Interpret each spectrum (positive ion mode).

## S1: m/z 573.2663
325.089:999[C13H18NaO8+] 326.092:84 573.265:665[precursor]
Assignment: C29H42NaO10+; most likely C29H42O10 as [M+Na]+. No structure assigned. Likely class: Prenol lipids. (p = 0.98). Retention 5.3 min.
Possible structures for C29H42O10 [M+Na]+ (probability): CC(=O)OCC(C)=CCCC(C)C1=CCC2(C)OC3=C(CC12)C(=O)C(OC1OC(CO)C(O)C(O)C1O)CC3 (in silico) 20%; not listed 80%

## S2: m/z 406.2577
95.049:123[C6H7O+] 95.085:139[C7H11+] 109.101:178[C8H13+] 119.085:128[C9H11+] 123.044:517[C7H7O2+] 145.101:137[C11H13+] 147.116:153[C11H15+] 201.091:140[C13H13O2+] 203.143:173[C14H19O+] 265.158:237 297.184:169[C20H25O2+] 325.179:254[C21H25O3+ (loss of C2H11NO2)] 329.211:140[C21H29O3+ (loss of C2H7NO2)] 343.189:999[C21H27O4+ (loss of C2H9NO)] 344.193:156 361.200:565[C21H29O5+ (loss of C2H7N)] 371.221:133[C23H31O4+ (loss of H2O + NH3)] 389.232:123[C23H33O5+ (loss of NH3)]
Assignment: Composition C23H36NO5+; not identified further. Likely class: Prenol lipids. (p = 0.99). Retention 5.3 min.

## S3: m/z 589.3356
85.028:54[C4H5O2+] 95.085:80[C7H11+] 107.085:65[C8H11+] 109.028:72[C6H5O2+] 109.101:59[C8H13+] 119.085:54[C9H11+] 121.101:66 127.039:87[C6H7O3+] 135.117:88[C10H15+] 147.117:74[C11H15+] 187.060:72[C8H11O5+] 201.163:55[C15H21+] 215.179:63[C16H23+] 231.138:83[C15H19O2+] 349.252:123[C25H33O+] 367.262:366[C25H35O2+] 385.273:999[C25H37O3+] 386.276:133
Assignment: C33H49O9+; most likely C33H48O9 as [M+H]+. No structure assigned. (p = 0.91). Retention 5.3 min.

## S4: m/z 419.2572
107.085:291[C8H11+] 109.101:131[C8H13+] 119.085:96[C9H11+] 133.101:109[C10H13+] 135.117:226[C10H15+] 197.132:156[C15H17+] 211.148:166[C16H19+] 221.132:237[C17H17+] 225.127:179[C16H17O+] 239.143:802[C17H19O+] 263.143:124[C19H19O+] 264.150:102[C19H20O+•] 265.158:747[C19H21O+] 266.164:169 345.221:109[C25H29O+ (loss of C3H6O2)] 375.268:352[C27H35O+ (loss of CO2)] 401.193:198 419.257:999[precursor]
Assignment: Ion formula probably C28H35O3+. (p = 0.88). Retention 5.3 min.

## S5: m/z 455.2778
69.070:92[C5H9+] 81.070:107[C6H9+] 93.070:69[C7H9+] 95.085:85[C7H11+] 97.065:96[C6H9O+] 107.085:118[C8H11+] 109.101:125[C8H13+] 121.101:81 133.101:72[C10H13+] 135.117:90[C10H15+] 147.117:70[C11H15+] 173.096:139[C12H13O+] 265.158:144[C19H21O+] 270.075:93 283.169:220[C19H23O2+] 419.257:210[C28H35O3+ (loss of 2 H2O)] 437.269:336[C28H37O4+ (loss of H2O)] 455.279:999[precursor]
Assignment: Composition C28H39O5+; not identified further. (p = 0.99). Retention 5.3 min.

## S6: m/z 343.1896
95.049:174[C6H7O+] 95.085:139[C7H11+] 119.085:70[C9H11+] 123.044:999[C7H7O2+] 141.054:82[C7H9O3+] 145.101:167[C11H13+] 147.116:105[C11H15+] 175.111:80[C12H15O+] 175.148:87[C13H19+] 201.091:95[C13H13O2+] 201.127:98[C14H17O+] 203.142:228[C14H19O+] 215.142:84[C15H19O+] 279.173:94[C20H23O+ (loss of CH2O2 + H2O)] 297.184:180[C20H25O2+ (loss of CH2O2)] 307.168:95[C21H23O2+ (loss of 2 H2O)] 325.179:225[C21H25O3+ (loss of H2O)] 343.189:649[precursor]
Assignment: Composition C21H27O4+; not identified further. Likely class: Prenol lipids. (p = 1.00). Retention 5.3 min.

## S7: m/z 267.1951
81.070:223[C6H9+] 85.065:140[C5H9O+] 93.070:101[C7H9+] 95.085:119[C7H11+] 107.085:178[C8H11+] 109.101:90[C8H13+] 111.044:94[C6H7O2+] 119.085:106[C9H11+] 136.062:111 137.060:999[C8H9O2+] 139.075:182[C8H11O2+] 185.132:85[C14H17+ (loss of C2H10O3)] 189.163:70[C14H21+ (loss of C2H6O3)] 203.143:112[C14H19O+ (loss of C2H8O2)] 213.127:81 221.153:74[C14H21O2+ (loss of C2H6O)] 249.148:322 249.185:76[C16H25O2+ (loss of H2O)]
Assignment: Composition C16H27O3+; not identified further. (p = 0.99). Retention 5.3 min.

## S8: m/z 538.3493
60.081:44[C3H10N+] 86.096:141[C5H12N+] 104.107:797[C5H14NO+] 125.000:55[C2H6O4P+] 184.073:999[C5H15NO4P+] 520.339:76[C26H51NO7P+ (loss of H2O)] 538.350:293[precursor]
Assignment: [M+H]+ of LPC 18:1;O, C26H52NO8P. (p = 0.91). Retention 5.3 min.

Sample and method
Source: Alternaria
Acquired on: Q Exactive
Preparation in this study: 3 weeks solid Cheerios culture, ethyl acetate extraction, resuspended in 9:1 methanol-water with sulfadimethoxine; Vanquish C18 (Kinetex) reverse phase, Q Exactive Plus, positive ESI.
Extract: ethyl acetate
Material: fungal culture extract
Time: 3 weeks
Method: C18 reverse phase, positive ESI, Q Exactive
Dataset: Chemical and Genetic Fungal Diversity
Keywords: LCMS, ALTERNARIA
Repository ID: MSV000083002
